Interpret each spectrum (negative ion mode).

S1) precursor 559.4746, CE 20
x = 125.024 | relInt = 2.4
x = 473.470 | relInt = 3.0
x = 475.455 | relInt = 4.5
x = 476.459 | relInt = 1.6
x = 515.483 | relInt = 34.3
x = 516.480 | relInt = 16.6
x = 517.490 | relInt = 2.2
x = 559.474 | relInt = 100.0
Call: Likely formula C36H64O4 ([M-H]-, ion C36H63O4-). (p = 0.99). Observed at 6.1 min.
Peak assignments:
125.024 C6H5O3-
473.470 C33H61O- (loss of C3H2O3)
515.483 C35H63O2- (loss of CO2)
559.474 C36H63O4- precursor

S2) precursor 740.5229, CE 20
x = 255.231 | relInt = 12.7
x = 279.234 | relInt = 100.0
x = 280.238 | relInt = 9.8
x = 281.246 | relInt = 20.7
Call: Likely formula C41H76NO8P ([M-H]-, ion C41H75NO8P-). (p = 0.97). Observed at 4.3 min.
Peak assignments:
255.231 C16H31O2-
279.234 C18H31O2-
281.246 C18H33O2-

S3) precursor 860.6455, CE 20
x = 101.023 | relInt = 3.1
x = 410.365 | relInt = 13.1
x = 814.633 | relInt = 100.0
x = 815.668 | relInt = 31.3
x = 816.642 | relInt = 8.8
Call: The ion is C47H90NO12-. (p = 0.97). Observed at 4.8 min.
Peak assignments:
410.365 C25H48NO3-
814.633 C46H88NO10- (loss of CH2O2)

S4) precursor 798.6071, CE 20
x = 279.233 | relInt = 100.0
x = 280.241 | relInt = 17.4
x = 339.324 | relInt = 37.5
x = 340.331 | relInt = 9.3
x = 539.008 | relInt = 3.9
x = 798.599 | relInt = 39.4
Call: Likely formula C45H86NO8P ([M-H]-, ion C45H85NO8P-). (p = 1.00). Observed at 5.5 min.
Peak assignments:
279.233 C18H31O2-
339.324 C22H43O2-
798.599 C45H85NO8P- precursor

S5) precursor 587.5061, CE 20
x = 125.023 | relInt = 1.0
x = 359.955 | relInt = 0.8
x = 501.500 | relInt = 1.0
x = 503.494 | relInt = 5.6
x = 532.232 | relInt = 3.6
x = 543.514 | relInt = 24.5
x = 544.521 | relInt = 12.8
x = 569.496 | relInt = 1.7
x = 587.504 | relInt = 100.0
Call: Likely formula C38H68O4 ([M-H]-, ion C38H67O4-). Likely class: Organooxygen compounds. (p = 0.96). Observed at 6.6 min.
Peak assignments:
125.023 C6H5O3-
501.500 C35H65O- (loss of C3H2O3)
543.514 C37H67O2- (loss of CO2)
569.496 C38H65O3- (loss of H2O)
587.504 C38H67O4- precursor
Possible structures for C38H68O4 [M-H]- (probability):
CCCCCCCCCCCCCCCCCCCCCCCCCCCCCCCC(=O)c1c(O)cc(O)cc1O (in silico): 0.11
other: 0.89

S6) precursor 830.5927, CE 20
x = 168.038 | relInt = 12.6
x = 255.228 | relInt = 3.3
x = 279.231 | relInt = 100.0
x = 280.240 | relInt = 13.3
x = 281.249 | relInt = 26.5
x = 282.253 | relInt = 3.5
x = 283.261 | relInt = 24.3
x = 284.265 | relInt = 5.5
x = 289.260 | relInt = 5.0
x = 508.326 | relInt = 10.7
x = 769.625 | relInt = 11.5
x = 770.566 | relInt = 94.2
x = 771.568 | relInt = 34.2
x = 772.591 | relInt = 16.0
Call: Level 3: PC 36:2 | C44H84NO8P | [M+HCOO]-. Observed at 4.6 min.
Peak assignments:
279.231 C18H31O2-
281.249 C18H33O2-
283.261 C18H35O2-
508.326 C28H46NO7-
770.566 C43H81NO8P- (loss of C2H4O2)

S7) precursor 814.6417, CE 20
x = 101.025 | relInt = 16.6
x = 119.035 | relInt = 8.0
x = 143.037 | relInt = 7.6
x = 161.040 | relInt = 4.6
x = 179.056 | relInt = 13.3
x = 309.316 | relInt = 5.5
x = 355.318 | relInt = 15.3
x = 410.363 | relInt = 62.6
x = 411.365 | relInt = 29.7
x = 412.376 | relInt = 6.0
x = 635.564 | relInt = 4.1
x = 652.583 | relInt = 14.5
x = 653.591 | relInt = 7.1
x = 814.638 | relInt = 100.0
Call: Likely formula C46H89NO10 ([M-H]-, ion C46H88NO10-). Likely class: Sphingolipids. (p = 0.94). Observed at 4.8 min.
Peak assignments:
101.025 C4H5O3-
119.035 C4H7O4-
179.056 C6H11O6-
309.316 C21H41O-
355.318 C22H43O3-
410.363 C25H48NO3-
412.376 C25H50NO3-
635.564 C40H75O5-
652.583 C40H78NO5-
653.591 C44H77O3-
814.638 C46H88NO10- precursor

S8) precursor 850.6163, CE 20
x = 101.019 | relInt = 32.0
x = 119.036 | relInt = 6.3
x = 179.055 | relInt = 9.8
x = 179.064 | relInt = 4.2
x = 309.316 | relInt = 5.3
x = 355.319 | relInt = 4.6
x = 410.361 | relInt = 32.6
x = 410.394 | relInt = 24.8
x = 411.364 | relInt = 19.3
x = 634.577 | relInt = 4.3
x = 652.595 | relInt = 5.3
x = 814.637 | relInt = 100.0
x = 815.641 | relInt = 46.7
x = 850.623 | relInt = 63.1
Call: [M+Cl]- of HexCer 40:1;O4, C46H89NO10. (p = 0.94). Observed at 4.8 min.
Peak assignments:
119.036 C4H7O4-
179.055 C6H11O6-
179.064 C11H12Cl-
309.316 C21H41O-
355.319 C22H43O3-
410.361 C25H48NO3-
411.364 C29H47O-
634.577 C40H76NO4-
814.637 C46H88NO10- (loss of HCl)
850.623 C46H89ClNO10- precursor

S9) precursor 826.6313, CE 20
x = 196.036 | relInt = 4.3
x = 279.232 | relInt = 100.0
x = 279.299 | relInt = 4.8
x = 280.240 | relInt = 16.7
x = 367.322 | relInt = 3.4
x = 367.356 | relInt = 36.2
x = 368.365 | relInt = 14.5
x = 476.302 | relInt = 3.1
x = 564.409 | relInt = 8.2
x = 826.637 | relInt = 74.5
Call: phosphatidylethanolamine; PE 18:2_24:0; C47H90NO8P; [M-H]-. Observed at 6.0 min.
Peak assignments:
279.232 C18H31O2-
367.356 C24H47O2-
826.637 C47H89NO8P- precursor

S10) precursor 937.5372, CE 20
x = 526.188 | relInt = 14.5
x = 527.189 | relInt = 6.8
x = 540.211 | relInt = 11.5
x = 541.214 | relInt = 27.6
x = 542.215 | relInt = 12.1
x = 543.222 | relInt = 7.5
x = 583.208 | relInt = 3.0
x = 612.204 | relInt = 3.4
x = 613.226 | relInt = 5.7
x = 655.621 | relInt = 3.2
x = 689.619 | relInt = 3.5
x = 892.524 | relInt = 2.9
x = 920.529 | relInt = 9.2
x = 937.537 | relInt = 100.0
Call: Unassigned. Observed at 5.6 min.

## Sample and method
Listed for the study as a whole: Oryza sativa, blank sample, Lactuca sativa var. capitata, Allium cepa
Acquired on: Waters Xevo G2 Q-Tof
Sample metadata: growth med: soil (promix and vermiculite); tissue: leaf, stem; organism: Allium ampeloprasum
Title: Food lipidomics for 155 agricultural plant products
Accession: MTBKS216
